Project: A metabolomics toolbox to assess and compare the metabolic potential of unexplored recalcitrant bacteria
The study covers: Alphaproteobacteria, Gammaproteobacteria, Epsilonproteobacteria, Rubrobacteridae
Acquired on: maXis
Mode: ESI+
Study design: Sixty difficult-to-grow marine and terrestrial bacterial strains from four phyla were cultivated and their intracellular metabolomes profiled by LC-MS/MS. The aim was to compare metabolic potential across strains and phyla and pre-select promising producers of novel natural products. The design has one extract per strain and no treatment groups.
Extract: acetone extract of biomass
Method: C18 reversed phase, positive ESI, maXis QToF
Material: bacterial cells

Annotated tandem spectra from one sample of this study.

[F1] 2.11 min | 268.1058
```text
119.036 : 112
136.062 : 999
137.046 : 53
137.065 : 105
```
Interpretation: Adenosine, Nc1ncnc2c1ncn2C1OC(CO)C(O)C1O; C10H13N5O4, [M+H]+. No standard was run. Likely class: Purine nucleosides.
Candidates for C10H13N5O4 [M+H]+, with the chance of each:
- 92% Adenosine, Nc1ncnc2c1ncn2C1OC(CO)C(O)C1O
- 8% not listed

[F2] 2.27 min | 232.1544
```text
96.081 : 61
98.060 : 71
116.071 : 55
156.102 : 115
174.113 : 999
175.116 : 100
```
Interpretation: Fragment formulas: 174.113 C8H16NO3+, 156.102 C8H14NO2+, 98.060 C5H8NO+. The ion is C11H22NO4+.

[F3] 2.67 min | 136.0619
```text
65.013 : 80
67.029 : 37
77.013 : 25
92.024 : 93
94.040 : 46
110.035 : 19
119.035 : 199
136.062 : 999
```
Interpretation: The ion is C5H6N5+. Likely class: Imidazopyrimidines.

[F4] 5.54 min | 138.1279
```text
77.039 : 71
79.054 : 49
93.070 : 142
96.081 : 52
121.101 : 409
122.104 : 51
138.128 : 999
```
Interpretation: The ion is C9H16N+.

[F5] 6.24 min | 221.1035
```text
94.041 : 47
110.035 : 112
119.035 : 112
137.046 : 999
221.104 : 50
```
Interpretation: C10H13N4O2+; most likely C10H12N4O2 as [M+H]+. No structure assigned. Likely class: Imidazopyrimidines.
Candidates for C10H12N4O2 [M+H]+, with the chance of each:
- 28% 2-(6-oxo-1H-purin-9-yl)pentanal, CCCC(C=O)n1cnc2c(=O)[nH]cnc21
- 13% 9-[(E)-4-hydroxy-3-methylbut-2-enyl]-1H-purin-6-one, CC(=CCn1cnc2c(=O)[nH]cnc21)CO
- 9% 2-(6-oxo-1H-purin-7-yl)pentanal, CCCC(C=O)n1cnc2nc[nH]c(=O)c21
- 7% 9-(4-oxopentan-2-yl)-1H-purin-6-one, CC(=O)CC(C)n1cnc2c(=O)[nH]cnc21
- 5% 7-(4-oxopentan-2-yl)-1H-purin-6-one, CC(=O)CC(C)n1cnc2nc[nH]c(=O)c21
- 38% not listed

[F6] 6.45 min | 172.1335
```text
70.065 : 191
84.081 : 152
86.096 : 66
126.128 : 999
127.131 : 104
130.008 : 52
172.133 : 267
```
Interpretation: The ion is C9H18NO2+. Likely class: Carboxylic acids and derivatives.

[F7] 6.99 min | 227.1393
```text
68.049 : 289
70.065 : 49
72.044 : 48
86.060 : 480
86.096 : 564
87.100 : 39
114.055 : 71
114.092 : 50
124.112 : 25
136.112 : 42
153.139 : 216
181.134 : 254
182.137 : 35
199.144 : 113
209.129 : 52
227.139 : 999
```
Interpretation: C11H19N2O3+; most likely C11H18N2O3 as [M+H]+. No structure assigned. Likely class: Carboxylic acids and derivatives.
Candidates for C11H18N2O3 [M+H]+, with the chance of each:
- 27% CC(C)CC1NC(=O)C2C(O)CCN2C1=O
- 12% cyclo(L-Leu-L-4-Hyp), CC(C)CC1NC(=O)C2CC(O)CN2C1=O
- 9% cyclo(2-Hydroxy-Pro-Leu), CC(C)CC1NC(=O)C2(O)CCCN2C1=O
- 6% CCC(C)C1NC(=O)C2C(O)CCN2C1=O
- 6% CC(C)CC1N=C(O)C2CCC(O)N2C1=O
- 40% not listed

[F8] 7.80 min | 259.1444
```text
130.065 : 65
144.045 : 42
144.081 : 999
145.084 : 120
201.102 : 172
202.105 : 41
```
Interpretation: C15H19N2O2+; most likely C15H18N2O2 as [M+H]+. No structure assigned. Likely class: Indoles and derivatives.

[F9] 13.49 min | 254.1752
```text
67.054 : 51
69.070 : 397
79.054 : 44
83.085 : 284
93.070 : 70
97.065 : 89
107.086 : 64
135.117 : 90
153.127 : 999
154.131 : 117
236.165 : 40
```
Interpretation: The ion is C14H24NO3+. Likely class: Carboxylic acids and derivatives.

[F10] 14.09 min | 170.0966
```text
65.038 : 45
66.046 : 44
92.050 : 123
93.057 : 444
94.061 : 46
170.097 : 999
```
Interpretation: Fragment formulas: 92.050 C6H6N+, 65.038 C5H5+. The ion is C12H12N+.

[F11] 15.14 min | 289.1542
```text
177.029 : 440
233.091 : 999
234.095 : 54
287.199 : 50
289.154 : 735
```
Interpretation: C12H27NaO4P+; most likely C12H27O4P as [M+Na]+. No structure assigned. Likely class: Organic phosphoric acids and derivatives.
Candidates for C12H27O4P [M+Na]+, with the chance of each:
- 27% Triisobutyl phosphate, CC(C)COP(=O)(OCC(C)C)OCC(C)C
- 6% Tributyl phosphate, CCCCOP(=O)(OCCCC)OCCCC
- 67% not listed

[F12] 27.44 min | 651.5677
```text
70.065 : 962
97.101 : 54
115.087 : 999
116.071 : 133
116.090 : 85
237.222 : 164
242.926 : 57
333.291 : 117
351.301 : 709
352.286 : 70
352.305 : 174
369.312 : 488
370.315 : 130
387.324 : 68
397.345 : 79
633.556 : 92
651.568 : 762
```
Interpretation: Assigned ions: 369.312 C21H41N2O3+, 351.301 C21H39N2O2+, 237.222 C16H29O+, 116.071 C5H10NO2+, 115.087 C5H11N2O+, 70.065 C4H8N+. Formula C39H74N2O5 ([M+H]+), rings plus double bonds: 4. No structure assigned.
